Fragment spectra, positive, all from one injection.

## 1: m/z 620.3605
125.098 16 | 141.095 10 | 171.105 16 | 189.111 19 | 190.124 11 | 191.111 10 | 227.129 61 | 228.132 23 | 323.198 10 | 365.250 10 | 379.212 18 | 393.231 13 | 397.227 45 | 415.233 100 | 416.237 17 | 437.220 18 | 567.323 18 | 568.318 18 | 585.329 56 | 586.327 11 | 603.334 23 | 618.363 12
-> Composition C30H54NO12+; not identified further. Retention 313 s.
Peak assignments: m/z 125.098 C8H13O+ | m/z 189.111 C9H17O4+ | m/z 190.124 C12H16NO+ | m/z 227.129 C12H19O4+ | m/z 323.198 C22H27O2+ | m/z 365.250 C18H37O7+ | m/z 415.233 C21H35O8+ | m/z 568.318 C29H46NO10+ (CH8O2 lost) | m/z 585.329 C30H49O11+ (H2O + NH3 lost) | m/z 586.327 C29H48NO11+ (CH6O lost) | m/z 603.334 C30H51O12+ (NH3 lost)

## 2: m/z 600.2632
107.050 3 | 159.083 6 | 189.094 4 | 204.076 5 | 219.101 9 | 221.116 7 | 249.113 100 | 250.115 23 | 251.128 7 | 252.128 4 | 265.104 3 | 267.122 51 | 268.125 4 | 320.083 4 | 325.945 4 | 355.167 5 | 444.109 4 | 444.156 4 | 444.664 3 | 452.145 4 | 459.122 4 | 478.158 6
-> Tentative: Lyoniresinol 9'-glucoside (C28H38O13, [M+NH4]+), COc1cc(C2c3c(cc(OC)c(O)c3OC)CC(CO)C2COC2OC(CO)C(O)C(O)C2O)cc(OC)c1O, or a close isomer. Alternative with the same formula: COc1cc(C2c3cc(OC)c(OC4OC(CO)C(O)C(O)C4O)c(OC)c3CC(CO)C2CO)cc(OC)c1O. Retention 164 s.
Peak assignments: m/z 219.101 C13H15O3+ | m/z 221.116 C13H17O3+ | m/z 249.113 C14H17O4+ | m/z 251.128 C14H19O4+ | m/z 267.122 C14H19O5+

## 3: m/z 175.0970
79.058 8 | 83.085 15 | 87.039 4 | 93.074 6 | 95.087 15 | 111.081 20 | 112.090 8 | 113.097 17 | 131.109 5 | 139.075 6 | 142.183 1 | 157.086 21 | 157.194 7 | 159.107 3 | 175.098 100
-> C8H15O4+; most likely C8H14O4 as [M+H]+. No structure assigned. Retention 160 s.
Ranked candidates for C8H14O4 [M+H]+: CC1(C(=O)O)CC(O)C(CO)C1 (0.05) | Suberic acid, O=C(O)CCCCCCC(=O)O (0.05) | none of these (0.90)
Peak assignments: m/z 83.085 C6H11+ (C2H4O4 lost) | m/z 95.087 C7H11+ (CH4O4 lost) | m/z 111.081 C7H11O+ (CH2O2 + H2O lost) | m/z 113.097 C7H13O+ (CH2O3 lost) | m/z 131.109 C7H15O2+ (CO2 lost) | m/z 139.075 C8H11O2+ (2 H2O lost) | m/z 157.086 C8H13O3+ (H2O lost) | m/z 175.098 precursor

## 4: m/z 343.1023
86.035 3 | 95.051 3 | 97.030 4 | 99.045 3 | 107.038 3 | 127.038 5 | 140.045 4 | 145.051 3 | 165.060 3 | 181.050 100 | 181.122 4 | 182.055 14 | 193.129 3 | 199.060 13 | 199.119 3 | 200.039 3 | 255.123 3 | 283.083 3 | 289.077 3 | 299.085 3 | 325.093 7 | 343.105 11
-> Composition C15H19O9+; not identified further. Retention 173 s.
Peak assignments: m/z 97.030 C5H5O2+ | m/z 127.038 C6H7O3+ | m/z 181.050 C9H9O4+ | m/z 199.060 C9H11O5+ | m/z 325.093 C15H17O8+ (H2O lost) | m/z 343.105 precursor

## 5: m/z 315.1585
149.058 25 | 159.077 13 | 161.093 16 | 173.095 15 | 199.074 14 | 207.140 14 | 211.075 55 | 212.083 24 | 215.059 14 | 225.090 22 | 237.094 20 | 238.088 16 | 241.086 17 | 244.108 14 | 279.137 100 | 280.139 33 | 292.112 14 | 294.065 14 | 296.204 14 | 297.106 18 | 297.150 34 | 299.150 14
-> Composition C19H23O4+; not identified further. Retention 166 s.
Peak assignments: m/z 149.058 C9H9O2+ | m/z 173.095 C12H13O+ | m/z 199.074 C13H11O2+ | m/z 207.140 C13H19O2+ | m/z 211.075 C14H11O2+ | m/z 225.090 C15H13O2+ (C4H10O2 lost) | m/z 241.086 C15H13O3+ (C4H10O lost) | m/z 279.137 C19H19O2+ (2 H2O lost) | m/z 297.150 C19H21O3+ (H2O lost)

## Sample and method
Acquired on: maXis
Sample: method: reverse phase C18, positive ESI, Maxis Impact II; run type: blank
Title: Lululemon clothes study
